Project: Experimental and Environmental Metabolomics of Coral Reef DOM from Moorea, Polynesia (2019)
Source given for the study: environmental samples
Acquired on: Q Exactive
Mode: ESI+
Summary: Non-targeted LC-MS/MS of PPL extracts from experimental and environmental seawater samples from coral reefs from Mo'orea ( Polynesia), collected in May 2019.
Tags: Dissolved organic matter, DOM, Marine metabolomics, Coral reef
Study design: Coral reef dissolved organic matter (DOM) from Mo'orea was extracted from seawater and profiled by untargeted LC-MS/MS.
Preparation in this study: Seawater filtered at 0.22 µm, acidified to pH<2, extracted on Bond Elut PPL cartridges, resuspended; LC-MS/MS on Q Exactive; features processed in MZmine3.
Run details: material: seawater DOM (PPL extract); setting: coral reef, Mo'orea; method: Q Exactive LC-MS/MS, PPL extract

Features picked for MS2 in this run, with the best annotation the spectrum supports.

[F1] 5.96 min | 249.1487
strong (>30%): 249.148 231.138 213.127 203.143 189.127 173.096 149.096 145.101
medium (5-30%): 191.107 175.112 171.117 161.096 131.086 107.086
The ion is C15H21O3+.
Peaks: 249.148 precursor; 231.138 C15H19O2+ loss of H2O; 213.127 C15H17O+ loss of 2 H2O; 203.143 C14H19O+ loss of CH2O2; 191.107 C12H15O2+ loss of C3H6O; 189.127 C13H17O+ loss of C2H4O2; 175.112 C12H15O+ loss of C3H6O2; 173.096 C12H13O+ loss of C3H8O2; 171.117 C13H15+ loss of C2H6O3; 161.096 C11H13O+ loss of C4H8O2; 149.096 C10H13O+; 145.101 C11H13+; 131.086 C10H11+; 107.086 C8H11+

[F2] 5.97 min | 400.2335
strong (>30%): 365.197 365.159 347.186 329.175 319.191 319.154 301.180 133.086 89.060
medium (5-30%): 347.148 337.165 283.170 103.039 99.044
C20H34NO7+; most likely C20H30O7 as [M+NH4]+. No structure assigned.
Peaks: 365.197 C20H29O6+ loss of H2O + NH3; 347.186 C20H27O5+ loss of 2 H2O + NH3; 337.165 C18H25O6+ loss of C2H9NO; 329.175 C20H25O4+ loss of H9NO3; 319.191 C19H27O4+ loss of CH7NO3; 319.154 C18H23O5+ loss of C2H11NO2; 301.180 C19H25O3+ loss of CH9NO4; 283.170 C19H23O2+; 133.086 C6H13O3+; 103.039 C4H7O3+; 99.044 C5H7O2+; 89.060 C4H9O2+

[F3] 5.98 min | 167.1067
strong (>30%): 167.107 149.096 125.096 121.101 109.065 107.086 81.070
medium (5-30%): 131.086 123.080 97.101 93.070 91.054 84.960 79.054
The ion is C10H15O2+.
Peaks: 167.107 precursor; 149.096 C10H13O+ loss of H2O; 131.086 C10H11+ loss of 2 H2O; 125.096 C8H13O+ loss of C2H2O; 109.065 C7H9O+ loss of C3H6O; 107.086 C8H11+ loss of C2H4O2; 97.101 C7H13+ loss of C3H2O2; 93.070 C7H9+ loss of C3H6O2; 91.054 C7H7+ loss of C3H8O2; 81.070 C6H9+ loss of C4H6O2; 79.054 C6H7+ loss of C4H8O2

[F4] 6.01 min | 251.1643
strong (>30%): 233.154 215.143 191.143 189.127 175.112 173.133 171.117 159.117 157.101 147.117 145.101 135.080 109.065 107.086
C15H23O3+; most likely C15H22O3 as [M+H]+. No structure assigned.
Peaks: 233.154 C15H21O2+ loss of H2O; 215.143 C15H19O+ loss of 2 H2O; 191.143 C13H19O+ loss of C2H4O2; 189.127 C13H17O+ loss of C2H6O2; 175.112 C12H15O+ loss of C3H8O2; 173.133 C13H17+ loss of C2H6O3; 171.117 C13H15+ loss of C2H8O3; 159.117 C12H15+ loss of C3H8O3; 157.101 C12H13+ loss of C3H10O3; 147.117 C11H15+; 145.101 C11H13+; 135.080 C9H11O+; 109.065 C7H9O+; 107.086 C8H11+

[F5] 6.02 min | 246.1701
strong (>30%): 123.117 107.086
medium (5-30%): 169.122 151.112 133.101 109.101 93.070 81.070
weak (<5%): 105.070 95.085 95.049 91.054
The ion is C12H24NO4+.
Peaks: 169.122 C10H17O2+ loss of C2H7NO2; 151.112 C10H15O+ loss of C2H9NO3; 133.101 C10H13+; 123.117 C9H15+; 109.101 C8H13+; 107.086 C8H11+; 93.070 C7H9+; 81.070 C6H9+

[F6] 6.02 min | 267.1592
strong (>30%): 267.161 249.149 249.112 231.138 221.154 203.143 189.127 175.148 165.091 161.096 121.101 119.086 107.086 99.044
The ion is C15H23O4+. Likely class: Prenol lipids.
Peaks: 267.161 precursor; 249.149 C15H21O3+ loss of H2O; 231.138 C15H19O2+ loss of 2 H2O; 221.154 C14H21O2+ loss of CH2O2; 203.143 C14H19O+ loss of CH2O2 + H2O; 189.127 C13H17O+ loss of C2H6O3; 175.148 C13H19+ loss of C2H4O4; 165.091 C10H13O2+; 161.096 C11H13O+; 119.086 C9H11+; 107.086 C8H11+; 99.044 C5H7O2+

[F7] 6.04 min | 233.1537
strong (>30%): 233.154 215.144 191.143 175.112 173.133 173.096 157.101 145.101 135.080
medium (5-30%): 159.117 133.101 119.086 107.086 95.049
The ion is C15H21O2+.
Peaks: 233.154 precursor; 215.144 C15H19O+ loss of H2O; 191.143 C13H19O+ loss of C2H2O; 175.112 C12H15O+ loss of C3H6O; 173.133 C13H17+ loss of C2H4O2; 173.096 C12H13O+ loss of C3H8O; 159.117 C12H15+ loss of C3H6O2; 157.101 C12H13+ loss of C3H8O2; 145.101 C11H13+ loss of C4H8O2; 135.080 C9H11O+ loss of C6H10O; 133.101 C10H13+; 119.086 C9H11+; 107.086 C8H11+; 95.049 C6H7O+

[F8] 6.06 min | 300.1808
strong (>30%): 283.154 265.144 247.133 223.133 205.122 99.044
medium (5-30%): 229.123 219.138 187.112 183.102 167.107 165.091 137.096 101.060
C15H26NO5+; most likely C15H22O5 as [M+NH4]+. No structure assigned.
Peaks: 283.154 C15H23O5+ loss of NH3; 265.144 C15H21O4+ loss of H2O + NH3; 247.133 C15H19O3+ loss of 2 H2O + NH3; 229.123 C15H17O2+ loss of H9NO3; 223.133 C13H19O3+ loss of C2H7NO2; 219.138 C14H19O2+ loss of CH7NO3; 205.122 C13H17O2+ loss of C2H9NO3; 187.112 C13H15O+; 183.102 C10H15O3+; 167.107 C10H15O2+; 165.091 C10H13O2+; 137.096 C9H13O+; 101.060 C5H9O2+; 99.044 C5H7O2+

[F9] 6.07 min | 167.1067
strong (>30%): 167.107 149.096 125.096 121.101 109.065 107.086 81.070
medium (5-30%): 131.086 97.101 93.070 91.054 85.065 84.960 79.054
The ion is C10H15O2+.
Peaks: 167.107 precursor; 149.096 C10H13O+ loss of H2O; 131.086 C10H11+ loss of 2 H2O; 125.096 C8H13O+ loss of C2H2O; 109.065 C7H9O+ loss of C3H6O; 107.086 C8H11+ loss of C2H4O2; 97.101 C7H13+ loss of C3H2O2; 93.070 C7H9+ loss of C3H6O2; 91.054 C7H7+ loss of C3H8O2; 85.065 C5H9O+ loss of C5H6O; 81.070 C6H9+ loss of C4H6O2; 79.054 C6H7+ loss of C4H8O2

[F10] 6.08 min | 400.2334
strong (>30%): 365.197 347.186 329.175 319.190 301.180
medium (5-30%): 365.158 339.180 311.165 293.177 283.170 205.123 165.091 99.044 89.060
C20H34NO7+; most likely C20H30O7 as [M+NH4]+. No structure assigned.
Peaks: 365.197 C20H29O6+ loss of H2O + NH3; 347.186 C20H27O5+ loss of 2 H2O + NH3; 339.180 C18H27O6+ loss of C2H7NO; 329.175 C20H25O4+ loss of H9NO3; 319.190 C19H27O4+ loss of CH7NO3; 311.165 C20H23O3+ loss of H11NO4; 301.180 C19H25O3+ loss of CH9NO4; 283.170 C19H23O2+; 205.123 C13H17O2+; 165.091 C10H13O2+; 99.044 C5H7O2+; 89.060 C4H9O2+

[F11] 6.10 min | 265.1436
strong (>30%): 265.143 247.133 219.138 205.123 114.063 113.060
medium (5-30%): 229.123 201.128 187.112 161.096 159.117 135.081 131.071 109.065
The ion is C15H21O4+.
Peaks: 265.143 precursor; 247.133 C15H19O3+ loss of H2O; 229.123 C15H17O2+ loss of 2 H2O; 219.138 C14H19O2+ loss of CH2O2; 205.123 C13H17O2+ loss of C2H4O2; 201.128 C14H17O+ loss of CH2O2 + H2O; 187.112 C13H15O+ loss of C2H6O3; 161.096 C11H13O+; 159.117 C12H15+; 135.081 C9H11O+; 131.071 C6H11O3+; 113.060 C6H9O2+; 109.065 C7H9O+

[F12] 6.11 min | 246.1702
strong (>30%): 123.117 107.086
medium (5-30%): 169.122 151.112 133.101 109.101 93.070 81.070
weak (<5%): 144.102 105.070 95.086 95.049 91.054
The ion is C12H24NO4+.
Peaks: 169.122 C10H17O2+ loss of C2H7NO2; 151.112 C10H15O+ loss of C2H9NO3; 133.101 C10H13+; 123.117 C9H15+; 109.101 C8H13+; 107.086 C8H11+; 93.070 C7H9+; 81.070 C6H9+

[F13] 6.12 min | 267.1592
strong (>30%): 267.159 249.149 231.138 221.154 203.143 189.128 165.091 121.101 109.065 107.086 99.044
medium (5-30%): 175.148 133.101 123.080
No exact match. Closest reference: Damsin, C=C1C(=O)OC2C1CCC(C)C1CCC(=O)C12C ([M+H]+ 249.1485), shifted by +18.0106 (+H2O). Ion formula C15H23O4+. Probably water added: a hydrated form, or a less dehydrated ion of the same compound; the site is not known. The link is tentative.
Peaks: 267.159 precursor; 249.149 C15H21O3+ loss of H2O; 231.138 C15H19O2+ loss of 2 H2O; 221.154 C14H21O2+ loss of CH2O2; 203.143 C14H19O+ loss of CH2O2 + H2O; 189.128 C13H17O+ loss of C2H6O3; 175.148 C13H19+ loss of C2H4O4; 165.091 C10H13O2+; 133.101 C10H13+; 109.065 C7H9O+; 107.086 C8H11+

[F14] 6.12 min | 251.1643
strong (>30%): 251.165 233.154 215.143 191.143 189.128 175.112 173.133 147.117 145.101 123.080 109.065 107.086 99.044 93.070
The ion is C15H23O3+.
Peaks: 251.165 precursor; 233.154 C15H21O2+ loss of H2O; 215.143 C15H19O+ loss of 2 H2O; 191.143 C13H19O+ loss of C2H4O2; 189.128 C13H17O+ loss of C2H6O2; 175.112 C12H15O+ loss of C3H8O2; 173.133 C13H17+ loss of C2H6O3; 147.117 C11H15+; 145.101 C11H13+; 109.065 C7H9O+; 107.086 C8H11+; 99.044 C5H7O2+; 93.070 C7H9+

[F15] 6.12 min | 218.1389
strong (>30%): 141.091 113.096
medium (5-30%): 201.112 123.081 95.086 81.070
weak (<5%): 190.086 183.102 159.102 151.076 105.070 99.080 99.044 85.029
The ion is C10H20NO4+.
Peaks: 201.112 C10H17O4+ loss of NH3; 183.102 C10H15O3+ loss of H2O + NH3; 141.091 C8H13O2+ loss of C2H7NO2; 113.096 C7H13O+; 99.044 C5H7O2+; 95.086 C7H11+; 85.029 C4H5O2+; 81.070 C6H9+

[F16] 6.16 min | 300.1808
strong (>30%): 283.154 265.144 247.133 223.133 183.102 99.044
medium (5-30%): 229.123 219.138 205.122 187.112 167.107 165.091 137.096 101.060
C15H26NO5+; most likely C15H22O5 as [M+NH4]+. No structure assigned.
Peaks: 283.154 C15H23O5+ loss of NH3; 265.144 C15H21O4+ loss of H2O + NH3; 247.133 C15H19O3+ loss of 2 H2O + NH3; 229.123 C15H17O2+ loss of H9NO3; 223.133 C13H19O3+ loss of C2H7NO2; 219.138 C14H19O2+ loss of CH7NO3; 205.122 C13H17O2+ loss of C2H9NO3; 187.112 C13H15O+; 183.102 C10H15O3+; 167.107 C10H15O2+; 165.091 C10H13O2+; 137.096 C9H13O+; 101.060 C5H9O2+; 99.044 C5H7O2+

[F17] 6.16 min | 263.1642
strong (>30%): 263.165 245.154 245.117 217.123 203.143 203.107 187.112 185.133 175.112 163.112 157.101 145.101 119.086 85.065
The ion is C16H23O3+.
Peaks: 263.165 precursor; 245.154 C16H21O2+ loss of H2O; 217.123 C14H17O2+ loss of C2H6O; 203.143 C14H19O+ loss of C2H4O2; 203.107 C13H15O2+ loss of C3H8O; 187.112 C13H15O+ loss of C3H8O2; 185.133 C14H17+ loss of C2H6O3; 175.112 C12H15O+ loss of C4H8O2; 163.112 C11H15O+; 157.101 C12H13+; 145.101 C11H13+; 119.086 C9H11+; 85.065 C5H9O+

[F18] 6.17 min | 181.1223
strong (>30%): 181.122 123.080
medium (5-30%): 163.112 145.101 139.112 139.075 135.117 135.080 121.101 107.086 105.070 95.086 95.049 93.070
The ion is C11H17O2+.
Peaks: 181.122 precursor; 163.112 C11H15O+ loss of H2O; 145.101 C11H13+ loss of 2 H2O; 139.112 C9H15O+ loss of C2H2O; 139.075 C8H11O2+ loss of C3H6; 135.117 C10H15+ loss of CH2O2; 135.080 C9H11O+ loss of C2H6O; 107.086 C8H11+ loss of C3H6O2; 105.070 C8H9+ loss of C3H8O2; 95.086 C7H11+ loss of C4H6O2; 95.049 C6H7O+ loss of C5H10O; 93.070 C7H9+ loss of C4H8O2

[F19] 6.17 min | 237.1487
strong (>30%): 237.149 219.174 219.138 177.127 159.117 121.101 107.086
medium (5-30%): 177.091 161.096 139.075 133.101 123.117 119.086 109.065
C14H21O3+; most likely C14H20O3 as [M+H]+. No structure assigned.
Peaks: 237.149 precursor; 219.138 C14H19O2+ loss of H2O; 177.127 C12H17O+ loss of C2H4O2; 177.091 C11H13O2+ loss of C3H8O; 161.096 C11H13O+ loss of C3H8O2; 159.117 C12H15+ loss of C2H6O3; 139.075 C8H11O2+ loss of C6H10O; 133.101 C10H13+; 123.117 C9H15+; 119.086 C9H11+; 109.065 C7H9O+; 107.086 C8H11+
Possible structures for C14H20O3 [M+H]+ (probability): 0.12 CC(=O)C=C(C)C12OOC(C=C1C)CC2(C)C; 0.04 foedanolide, CCCCC1C(=O)C(C)=C(C)C12CCC(=O)O2; 0.84 other

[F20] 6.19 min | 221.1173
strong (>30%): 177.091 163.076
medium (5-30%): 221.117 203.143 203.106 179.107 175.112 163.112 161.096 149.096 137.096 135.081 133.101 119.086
The ion is C13H17O3+.
Peaks: 221.117 precursor; 203.106 C13H15O2+ loss of H2O; 179.107 C11H15O2+ loss of C2H2O; 177.091 C11H13O2+ loss of C2H4O; 175.112 C12H15O+ loss of CH2O2; 163.112 C11H15O+ loss of C2H2O2; 163.076 C10H11O2+ loss of C3H6O; 161.096 C11H13O+ loss of C2H4O2; 149.096 C10H13O+ loss of C3H4O2; 137.096 C9H13O+ loss of C4H4O2; 135.081 C9H11O+ loss of C4H6O2; 133.101 C10H13+ loss of C3H4O3; 119.086 C9H11+

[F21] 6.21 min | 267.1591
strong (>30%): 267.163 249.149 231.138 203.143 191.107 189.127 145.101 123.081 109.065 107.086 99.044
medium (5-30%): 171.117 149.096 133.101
The ion is C15H23O4+.
Peaks: 249.149 C15H21O3+ loss of H2O; 231.138 C15H19O2+ loss of 2 H2O; 203.143 C14H19O+ loss of CH2O2 + H2O; 191.107 C12H15O2+ loss of C3H8O2; 189.127 C13H17O+ loss of C2H6O3; 171.117 C13H15+ loss of C2H8O4; 149.096 C10H13O+; 145.101 C11H13+; 133.101 C10H13+; 109.065 C7H9O+; 107.086 C8H11+; 99.044 C5H7O2+

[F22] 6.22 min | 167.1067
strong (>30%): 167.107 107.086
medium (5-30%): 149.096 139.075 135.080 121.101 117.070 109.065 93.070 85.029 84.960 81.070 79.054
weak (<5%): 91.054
The ion is C10H15O2+.
Peaks: 167.107 precursor; 149.096 C10H13O+ loss of H2O; 139.075 C8H11O2+ loss of C2H4; 135.080 C9H11O+ loss of CH4O; 117.070 C9H9+ loss of CH6O2; 109.065 C7H9O+ loss of C3H6O; 107.086 C8H11+ loss of C2H4O2; 93.070 C7H9+ loss of C3H6O2; 85.029 C4H5O2+ loss of C6H10; 81.070 C6H9+ loss of C4H6O2; 79.054 C6H7+ loss of C4H8O2

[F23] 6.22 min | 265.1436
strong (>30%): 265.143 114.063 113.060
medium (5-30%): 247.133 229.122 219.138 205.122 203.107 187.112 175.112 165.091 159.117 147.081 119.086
The ion is C15H21O4+.
Peaks: 265.143 precursor; 247.133 C15H19O3+ loss of H2O; 229.122 C15H17O2+ loss of 2 H2O; 219.138 C14H19O2+ loss of CH2O2; 205.122 C13H17O2+ loss of C2H4O2; 203.107 C13H15O2+ loss of C2H6O2; 187.112 C13H15O+ loss of C2H6O3; 175.112 C12H15O+ loss of C3H6O3; 165.091 C10H13O2+; 159.117 C12H15+; 147.081 C10H11O+; 119.086 C9H11+; 113.060 C6H9O2+

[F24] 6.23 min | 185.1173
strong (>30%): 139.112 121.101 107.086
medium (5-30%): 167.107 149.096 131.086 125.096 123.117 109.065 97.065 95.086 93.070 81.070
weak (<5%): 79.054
The ion is C10H17O3+.
Peaks: 167.107 C10H15O2+ loss of H2O; 149.096 C10H13O+ loss of 2 H2O; 139.112 C9H15O+ loss of CH2O2; 131.086 C10H11+ loss of 3 H2O; 125.096 C8H13O+ loss of C2H4O2; 123.117 C9H15+ loss of CH2O3; 109.065 C7H9O+ loss of C3H8O2; 107.086 C8H11+ loss of C2H6O3; 97.065 C6H9O+ loss of C4H8O2; 95.086 C7H11+ loss of C3H6O3; 93.070 C7H9+ loss of C3H8O3; 81.070 C6H9+; 79.054 C6H7+

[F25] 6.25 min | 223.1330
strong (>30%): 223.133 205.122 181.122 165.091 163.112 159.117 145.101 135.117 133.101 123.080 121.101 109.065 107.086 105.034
The ion is C13H19O3+.
Peaks: 223.133 precursor; 205.122 C13H17O2+ loss of H2O; 181.122 C11H17O2+ loss of C2H2O; 165.091 C10H13O2+ loss of C3H6O; 163.112 C11H15O+ loss of C2H4O2; 159.117 C12H15+ loss of CH2O2 + H2O; 145.101 C11H13+ loss of C2H6O3; 135.117 C10H15+ loss of C3H4O3; 133.101 C10H13+ loss of C3H6O3; 109.065 C7H9O+; 107.086 C8H11+; 105.034 C7H5O+

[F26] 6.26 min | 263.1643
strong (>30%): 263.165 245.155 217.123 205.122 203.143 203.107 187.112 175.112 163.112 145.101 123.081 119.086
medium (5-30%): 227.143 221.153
The ion is C16H23O3+.
Peaks: 263.165 precursor; 245.155 C16H21O2+ loss of H2O; 227.143 C16H19O+ loss of 2 H2O; 221.153 C14H21O2+ loss of C2H2O; 217.123 C14H17O2+ loss of C2H6O; 205.122 C13H17O2+ loss of C3H6O; 203.143 C14H19O+ loss of C2H4O2; 203.107 C13H15O2+ loss of C3H8O; 187.112 C13H15O+ loss of C3H8O2; 175.112 C12H15O+ loss of C4H8O2; 163.112 C11H15O+; 145.101 C11H13+; 119.086 C9H11+

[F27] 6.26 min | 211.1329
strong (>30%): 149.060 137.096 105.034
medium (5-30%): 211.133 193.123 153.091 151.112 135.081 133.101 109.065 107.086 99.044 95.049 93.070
The ion is C12H19O3+.
Peaks: 211.133 precursor; 193.123 C12H17O2+ loss of H2O; 153.091 C9H13O2+ loss of C3H6O; 151.112 C10H15O+ loss of C2H4O2; 149.060 C9H9O2+ loss of C3H10O; 137.096 C9H13O+ loss of C3H6O2; 135.081 C9H11O+ loss of C3H8O2; 133.101 C10H13+ loss of C2H6O3; 109.065 C7H9O+; 107.086 C8H11+; 105.034 C7H5O+; 99.044 C5H7O2+; 95.049 C6H7O+; 93.070 C7H9+

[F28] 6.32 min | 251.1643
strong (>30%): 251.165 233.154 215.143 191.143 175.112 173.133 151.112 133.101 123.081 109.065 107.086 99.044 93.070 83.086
Level 3: related to the [M+H-2H2O]+ ion of Dihydroartemisinin, CC1CCC2C(C)C(O)OC3OC4(C)CCC1C32OO4, with +H2 (+2.0157 Da). That gives C15H23O3+. The link is tentative.
Peaks: 251.165 precursor; 233.154 C15H21O2+ loss of H2O; 215.143 C15H19O+ loss of 2 H2O; 191.143 C13H19O+ loss of C2H4O2; 175.112 C12H15O+ loss of C3H8O2; 173.133 C13H17+ loss of C2H6O3; 151.112 C10H15O+; 133.101 C10H13+; 109.065 C7H9O+; 107.086 C8H11+; 93.070 C7H9+; 83.086 C6H11+

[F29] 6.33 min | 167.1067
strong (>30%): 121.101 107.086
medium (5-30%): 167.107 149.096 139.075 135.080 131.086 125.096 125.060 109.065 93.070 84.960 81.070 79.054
The ion is C10H15O2+.
Peaks: 167.107 precursor; 149.096 C10H13O+ loss of H2O; 139.075 C8H11O2+ loss of C2H4; 135.080 C9H11O+ loss of CH4O; 131.086 C10H11+ loss of 2 H2O; 125.096 C8H13O+ loss of C2H2O; 125.060 C7H9O2+ loss of C3H6; 109.065 C7H9O+ loss of C3H6O; 107.086 C8H11+ loss of C2H4O2; 93.070 C7H9+ loss of C3H6O2; 81.070 C6H9+ loss of C4H6O2; 79.054 C6H7+ loss of C4H8O2

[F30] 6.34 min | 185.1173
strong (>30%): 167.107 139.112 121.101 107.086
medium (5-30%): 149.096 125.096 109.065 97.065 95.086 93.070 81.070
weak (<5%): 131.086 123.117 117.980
The ion is C10H17O3+.
Peaks: 167.107 C10H15O2+ loss of H2O; 149.096 C10H13O+ loss of 2 H2O; 139.112 C9H15O+ loss of CH2O2; 131.086 C10H11+ loss of 3 H2O; 125.096 C8H13O+ loss of C2H4O2; 123.117 C9H15+ loss of CH2O3; 109.065 C7H9O+ loss of C3H8O2; 107.086 C8H11+ loss of C2H6O3; 97.065 C6H9O+ loss of C4H8O2; 95.086 C7H11+ loss of C3H6O3; 93.070 C7H9+ loss of C3H8O3; 81.070 C6H9+
